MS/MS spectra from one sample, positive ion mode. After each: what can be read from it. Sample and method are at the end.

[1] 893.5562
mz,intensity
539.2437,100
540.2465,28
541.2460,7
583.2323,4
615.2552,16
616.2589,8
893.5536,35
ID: No annotation. Eluted at 10.2 min.

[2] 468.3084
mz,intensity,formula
85.1035,4,
104.1071,5,C5H14NO+
155.0098,4,C3H8O5P+
184.0726,10,
296.2955,12,C19H38NO+ (C3H9O6P lost)
297.2996,4,
327.2896,100,C20H39O3+ (C2H8NO4P lost)
328.2939,31,
ID: Ion formula C22H47NO7P+; adduct and structure open. Class: Glycerophospholipids. Eluted at 6.8 min.

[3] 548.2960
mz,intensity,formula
86.0975,6,C5H12N+
104.1080,26,C5H14NO+
120.9663,11,
176.9912,5,
184.0735,91,
189.9870,5,C3H6NNaO5P+
195.0017,14,
207.9982,31,C3H8NNaO6P+
341.3056,61,C21H41O3+
342.3088,15,
381.2967,4,C21H42NaO4+ (C3H6NO5P lost)
443.2538,26,C21H41NaO6P+ (C3H7NO3 lost)
444.2574,5,
461.2638,100,C21H43NaO7P+ (C3H5NO2 lost)
462.2666,26,
463.2698,6,
487.2796,14,C23H45NaO7P+ (CH3NO2 lost)
548.2959,27,C24H48NNaO9P+ precursor
ID: Ion formula C24H48NNaO9P+; adduct and structure open. Class: Glycerophospholipids. Eluted at 7.4 min.

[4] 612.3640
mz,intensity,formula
86.0973,5,C5H12N+
104.1074,30,C5H14NO+
146.9814,27,C2H5NaO4P+
341.3036,6,
407.3144,7,C23H44NaO4+
429.2939,5,
551.2788,3,
553.2900,100,C27H47NaO8P+ (C3H9N lost)
554.2937,34,
555.2978,6,
612.3632,21,C30H56NNaO8P+ precursor
ID: [M+Na]+ of PC 22:2, C30H56NO8P. Eluted at 7.0 min.

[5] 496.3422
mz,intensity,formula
86.0972,11,C5H12N+
104.1077,46,C5H14NO+
124.9995,15,C2H6O4P+
184.0729,100,C5H15NO4P+
185.0764,7,
313.2746,5,C19H37O3+ (C5H14NO4P lost)
496.3427,9,C24H51NO7P+ precursor
ID: Ion formula C24H51NO7P+; adduct and structure open. Eluted at 7.1 min.

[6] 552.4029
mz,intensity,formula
86.0971,5,C5H12N+
104.1071,23,C5H14NO+
184.0731,100,C5H15NO4P+
185.0768,5,
258.1103,3,
342.3098,4,
462.2690,8,
550.3865,8,
552.4031,16,C28H59NO7P+ precursor
ID: [M+H]+ of LPC 20:0, C28H58NO7P (rule-based lipid annotation). Branching and the place of the chain on the backbone are not determined. Eluted at 7.4 min.

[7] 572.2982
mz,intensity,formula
98.9839,3,
104.1071,13,C5H14NO+
125.0001,4,
173.0201,4,
184.0730,100,C5H15NO4P+
185.0757,5,
387.2895,11,C25H39O3+ (C3H8NO6P lost)
388.2934,4,
570.3560,9,
ID: Ion C28H47NO9P+, likely [M+H]+ of C28H46NO9P; structure open. Eluted at 6.7 min.

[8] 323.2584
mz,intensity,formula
81.0704,10,C6H9+
91.0548,6,C7H7+
95.0862,11,C7H11+
107.0854,15,C8H11+
109.1021,9,C8H13+
121.1015,7,C9H13+
123.1150,8,
125.0950,7,
133.1008,9,C10H13+ (C10H22O3 lost)
135.1184,9,
137.0950,6,
139.1125,21,C9H15O+ (C11H20O2 lost)
151.1112,15,C10H15O+ (C10H20O2 lost)
163.1482,6,C12H19+ (C8H16O3 lost)
277.2499,7,
305.2479,45,C20H33O2+ (H2O lost)
306.2483,9,
323.2578,100,C20H35O3+ precursor
ID: Ion C20H35O3+, likely [M+H]+ of C20H34O3; structure open. Eluted at 8.1 min.
Structure candidates for C20H34O3 [M+H]+, most likely first: CCCc1oc(CCCCCCCCCCC(=O)O)c(C)c1C 0.47; CC1=C(CCC(C)CCCC(C)CC(=O)O)C(C)(C)CCC1=O 0.04; not listed 0.49

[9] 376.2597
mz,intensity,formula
125.0701,2,C6H9N2O+
126.0560,4,C6H8NO2+
191.1127,1,
208.1442,4,C11H18N3O+ (C10H16O2 lost)
209.1288,15,C11H17N2O2+ (C10H17NO lost)
210.1116,2,
210.1322,2,
218.1284,8,C12H16N3O+ (C9H18O2 lost)
219.1143,4,
275.1747,10,C16H23N2O2+ (C5H11NO lost)
276.1801,1,
292.2016,29,C16H26N3O2+ (C5H8O lost)
293.1872,18,C16H25N2O3+ (C5H9N lost)
294.1839,1,
302.1869,34,C17H24N3O2+ (C4H10O lost)
303.1899,6,
358.2527,2,
376.2594,100,C21H34N3O3+ precursor
ID: Ion formula C21H34N3O3+; adduct and structure open. Class: Benzene and substituted derivatives. Eluted at 6.1 min.

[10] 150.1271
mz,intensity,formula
96.0810,53,C6H10N+ (C4H6 lost)
98.0846,42,
107.0724,85,C7H9N+•
108.0784,44,
111.0907,32,
122.0960,100,C8H12N+ (C2H4 lost)
125.1039,28,
150.1290,76,C10H16N+ precursor
ID: Ion formula C10H16N+; adduct and structure open. Eluted at 12.2 min.

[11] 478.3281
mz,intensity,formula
86.0973,5,C5H12N+
104.1073,30,C5H14NO+
124.9994,8,C2H6O4P+
184.0729,100,C5H15NO4P+
299.2574,5,C18H35O3+ (C6H14NO3P lost)
464.3141,4,
ID: Ion formula C24H49NO6P+; adduct and structure open. Eluted at 6.3 min.

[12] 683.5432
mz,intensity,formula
351.2291,11,
353.2663,100,C19H38NaO4+
354.2682,24,
ID: Ion formula C38H76NaO8+; adduct and structure open. Eluted at 8.0 min.

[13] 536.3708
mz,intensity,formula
86.0975,4,C5H12N+
104.1068,20,C5H14NO+
124.9998,6,C2H6O4P+
184.0732,100,C5H15NO4P+
185.0776,7,
447.2467,4,
518.3625,5,C27H53NO6P+ (H2O lost)
536.3704,18,C27H55NO7P+ precursor
ID: [M+H]+ of LPC 19:1, C27H54NO7P (rule-based lipid annotation). Eluted at 7.0 min.

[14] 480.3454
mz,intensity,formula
86.0970,12,C5H12N+
104.1071,100,C5H14NO+
105.1098,6,
124.9994,29,C2H6O4P+
166.0637,6,C5H13NO3P+
184.0728,88,C5H15NO4P+
185.0771,6,
314.2774,3,
339.2871,4,
434.2342,8,
480.3438,39,C24H51NO6P+ precursor
ID: Ion C24H51NO6P+, likely [M+H]+ of C24H50NO6P; structure open. Class: Glycerophospholipids. Eluted at 6.5 min.

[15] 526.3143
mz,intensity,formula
88.0400,7,
98.9846,8,H4O4P+
104.1075,5,C5H14NO+
106.0503,4,C3H8NO3+
155.0104,18,C3H8O5P+
173.0206,11,C3H10O6P+
184.0731,20,C5H15NO4P+
267.2686,4,C18H35O+
341.3050,100,C21H41O3+ (C3H8NO6P lost)
342.3082,24,
343.3106,3,
354.3004,12,C21H40NO3+ (C3H9O6P lost)
ID: C24H48NO9P, [M+H]+: LPS 18:0 or an isomer (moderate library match). Branching and the place of the chain on the backbone are not determined. Class: lysophosphatidylserine. Eluted at 7.4 min.

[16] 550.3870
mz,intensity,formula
86.0976,4,
104.1075,21,C5H14NO+
124.9988,5,
184.0733,100,C5H15NO4P+
185.0758,5,
488.2860,4,
532.3746,4,
550.3855,14,C28H57NO7P+ precursor
ID: LPC 20:1, C28H56NO7P, [M+H]+; lysophosphatidylcholine by its class-specific fragments. Eluted at 7.3 min.

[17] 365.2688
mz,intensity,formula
105.0701,3,C8H9+
119.0842,3,
122.0965,2,
129.0693,5,C10H9+
131.0857,3,C10H11+
133.1012,3,C10H13+
135.1143,2,
152.0818,2,
157.1011,3,C12H13+
175.1355,4,
186.1291,3,
194.1295,4,C12H18O2+•
203.1649,3,C11H23O3+ (C11H14O lost)
216.1747,5,
288.1964,5,
347.2589,23,C22H35O3+ (H2O lost)
348.2604,7,
365.2687,100,C22H37O4+ precursor
ID: Ion formula C22H37O4+; adduct and structure open. Eluted at 6.9 min.

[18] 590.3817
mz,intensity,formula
86.0974,3,
104.1074,23,C5H14NO+
124.9997,4,
184.0731,100,C5H15NO4P+
185.0764,6,
572.3711,5,C30H55NO7P+ (H2O lost)
590.3814,26,C30H57NO8P+ precursor
ID: Ion C30H57NO8P+, likely [M+H]+ of C30H56NO8P; structure open. Class: Glycerophospholipids. Eluted at 6.9 min.
Structure candidates for C30H56NO8P [M+H]+, most likely first: CCCCCc1oc(CCCCCCCCCCC(=O)OCC(O)COP(=O)([O-])OCC[N+](C)(C)C)c(C)c1C (in silico) 0.13; CCCCCc1oc(CCCCCCCCCCC(=O)OC(CO)COP(=O)([O-])OCC[N+](C)(C)C)c(C)c1C (in silico) 0.07; not listed 0.80

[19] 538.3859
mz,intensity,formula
86.0973,5,C5H12N+
95.0853,3,
104.1076,34,C5H14NO+
124.9995,9,C2H6O4P+
155.0121,7,
173.0211,4,
184.0731,100,C5H15NO4P+
185.0743,10,
258.1108,11,C8H21NO6P+
355.3216,6,C22H43O3+ (C5H14NO4P lost)
363.2967,5,
520.3721,6,
536.4033,5,
538.3900,16,C27H57NO7P+ precursor
ID: Fragments are those of a lysophosphatidylcholine. Mass fits LPC 19:0, C27H56NO7P, as [M+H]+. Eluted at 7.5 min.

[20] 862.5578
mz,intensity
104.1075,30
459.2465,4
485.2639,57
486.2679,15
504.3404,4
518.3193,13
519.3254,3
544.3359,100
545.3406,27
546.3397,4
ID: No annotation. Eluted at 6.7 min.

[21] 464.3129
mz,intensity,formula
104.1061,4,
155.0108,6,C3H8O5P+
184.0747,4,
292.2996,100,C20H38N+ (C3H9O6P lost)
293.3041,25,
310.3105,26,C20H40NO+ (C3H7O5P lost)
311.3136,8,
327.2895,10,
390.2767,11,C20H41NO4P+ (C3H6O2 lost)
446.3017,10,
447.3118,3,
464.3128,10,C23H47NO6P+ precursor
ID: [M+H]+ of LPE O-18:2, C23H46NO6P; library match, given at the level the spectrum supports. Double-bond position and branching are not determined. Belongs to ether lysophosphatidylethanolamine. Eluted at 6.8 min.

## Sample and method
Species: Kyphosus cinerascens
Acquired on: maXis
Preparation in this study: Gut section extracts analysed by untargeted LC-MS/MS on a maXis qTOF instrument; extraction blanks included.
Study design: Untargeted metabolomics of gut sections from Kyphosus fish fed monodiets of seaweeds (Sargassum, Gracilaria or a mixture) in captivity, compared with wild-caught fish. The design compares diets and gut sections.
Treatment: wild diet
Material: pyloric caeca
Setting: wild-caught
Dataset: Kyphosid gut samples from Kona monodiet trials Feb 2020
